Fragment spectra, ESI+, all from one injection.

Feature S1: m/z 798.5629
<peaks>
795.5045[3%]
781.5585[10%]
780.5571[11%] (C44H79NO8P+)
661.5975[10%]
660.6023[37%]
659.5977[100%] (C43H79O4+)
659.5019[5%] (C37H72O7P+)
397.3696[6%]
306.2769[6%]
195.0029[8%]
185.0755[4%]
184.0731[99%] (C5H15NO4P+)
</peaks>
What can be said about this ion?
[M+H]+ of PC 36:4;O, C44H80NO9P. Estimated probability 0.90. Elutes at 556 s.

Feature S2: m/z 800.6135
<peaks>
800.6160[3%] (C45H87NO8P+ (precursor))
798.4726[4%]
662.6154[6%]
661.6028[15%]
660.6012[47%]
659.5981[100%] (C43H79O4+)
659.5020[3%]
337.2716[3%]
306.2793[8%] (C20H36NO+)
196.0736[5%] (C6H15NO4P+)
195.0012[12%]
184.0721[21%] (C9H12O4+•)
124.9972[4%]
123.1193[4%]
</peaks>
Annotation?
Composition C45H87NO8P+; not identified further. Likely class: Glycerophospholipids. Estimated probability 1.00. Elutes at 569 s.

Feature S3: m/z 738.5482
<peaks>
738.5494[100%] (C40H77NNaO9+ (precursor))
735.4520[1%]
601.5181[1%]
599.5029[1%]
598.4907[2%]
597.4924[5%]
485.3364[1%] (C26H47NO7+•)
484.3354[1%]
308.2952[3%] (C20H38NO+)
307.2875[1%]
306.2802[1%] (C20H36NO+)
304.2634[1%] (C20H34NO+)
</peaks>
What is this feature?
[M+Na]+ of HexCer 34:1;O3, C40H77NO9. This ion alone may not settle the call. Estimated probability 0.90. Elutes at 608 s.

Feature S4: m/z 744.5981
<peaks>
603.5383[7%]
601.5118[10%]
600.5035[31%]
583.5419[8%] (C40H71O2+)
582.5419[22%]
566.5554[6%]
565.5401[37%]
564.5347[100%] (C36H70NO3+)
546.5141[7%]
300.2876[14%]
283.2848[7%]
282.2799[21%] (C18H36NO+)
264.2734[13%]
247.2419[7%] (C18H31+)
</peaks>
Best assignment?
[M+H]+ of HexCer 36:1;O3, C42H81NO9. Estimated probability 0.95. Elutes at 646 s.

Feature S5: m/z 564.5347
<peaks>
564.5383[7%] (C36H70NO3+ (precursor))
561.3259[8%]
548.5396[8%]
547.5274[40%]
546.5223[100%] (C36H68NO2+)
528.5145[11%] (C36H66NO+)
310.3100[17%] (C20H40NO+)
302.3068[14%] (C18H40NO2+)
285.2962[15%]
284.2942[78%] (C18H38NO+)
282.2776[19%] (C18H36NO+)
267.2885[9%]
266.2838[41%] (C18H36N+)
254.2815[6%]
</peaks>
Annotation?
C36H70NO3+; most likely C36H69NO3 as [M+H]+. No structure assigned. Estimated probability 0.99. Elutes at 671 s.

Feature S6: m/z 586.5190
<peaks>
558.0159[2%]
326.3010[1%]
325.2915[5%]
324.2894[19%] (C20H38NO2+)
308.2863[2%]
307.2819[23%]
306.2787[100%] (C20H36NO+)
263.2366[2%]
245.2261[2%]
</peaks>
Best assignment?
C38H68NO3+; most likely C38H67NO3 as [M+H]+. No structure assigned. Estimated probability 0.94. Elutes at 685 s.
Structure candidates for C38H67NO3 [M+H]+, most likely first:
CCCCCC=CCC=CCCCCCCCC(=O)NCCOC(=O)CCCCCCCC=CCC=CCCCCC (in silico) 0.18
CCCCCC=CCC=CCCCCCCCC(=O)N(CCO)C(=O)CCCCCCCC=CCC=CCCCCC 0.04
none of these 0.78

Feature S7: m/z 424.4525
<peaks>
424.4513[100%] (C28H58NO+ (precursor))
284.2900[1%]
256.2635[4%] (C16H34NO+)
228.2327[3%] (C14H30NO+)
201.2050[1%]
200.2002[13%] (C12H26NO+)
172.1700[2%] (C10H22NO+)
88.0767[1%] (C4H10NO+)
</peaks>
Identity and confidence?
C28H58NO+; most likely C28H57NO as [M+H]+. No structure assigned. Estimated probability 0.98. Elutes at 686 s.
Structure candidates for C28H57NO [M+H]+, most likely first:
N-hexadecyldodecanamide, CCCCCCCCCCCCCCCCNC(=O)CCCCCCCCCCC 0.46
N-dodecylhexadecanamide, CCCCCCCCCCCCCCCC(=O)NCCCCCCCCCCCC 0.14
N-octadecyldecanamide, CCCCCCCCCCCCCCCCCCNC(=O)CCCCCCCCC 0.07
N-octylicosanamide, CCCCCCCCCCCCCCCCCCCC(=O)NCCCCCCCC 0.04
N-tetradecyltetradecanamide, CCCCCCCCCCCCCCNC(=O)CCCCCCCCCCCCC 0.03
none of these 0.26

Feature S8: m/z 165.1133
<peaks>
163.0988[24%]
149.0881[9%]
148.0866[41%] (C8H10N3+)
147.0915[16%]
125.0828[19%] (C5H9N4+)
124.0868[100%] (C6H10N3+)
123.0919[19%] (C7H11N2+)
123.0784[20%] (C6H9N3+•)
122.0716[15%] (C6H8N3+)
121.0753[11%] (C7H9N2+)
109.0744[10%]
107.0594[14%]
106.0647[16%] (C7H8N+)
83.0608[30%] (C4H7N2+)
</peaks>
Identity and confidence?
Best ion formula, uncertain: C8H13N4+. Estimated probability 0.81. Elutes at 788 s.

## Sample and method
Source given for the study: food metagenome
MS platform: maXis
Study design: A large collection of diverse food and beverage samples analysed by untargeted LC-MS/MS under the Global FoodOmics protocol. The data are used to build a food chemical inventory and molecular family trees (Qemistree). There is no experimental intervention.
Material: uncooked quinoa
Study: GFOP - subsets - Qemistree
Tags: food, global foodomics
MassIVE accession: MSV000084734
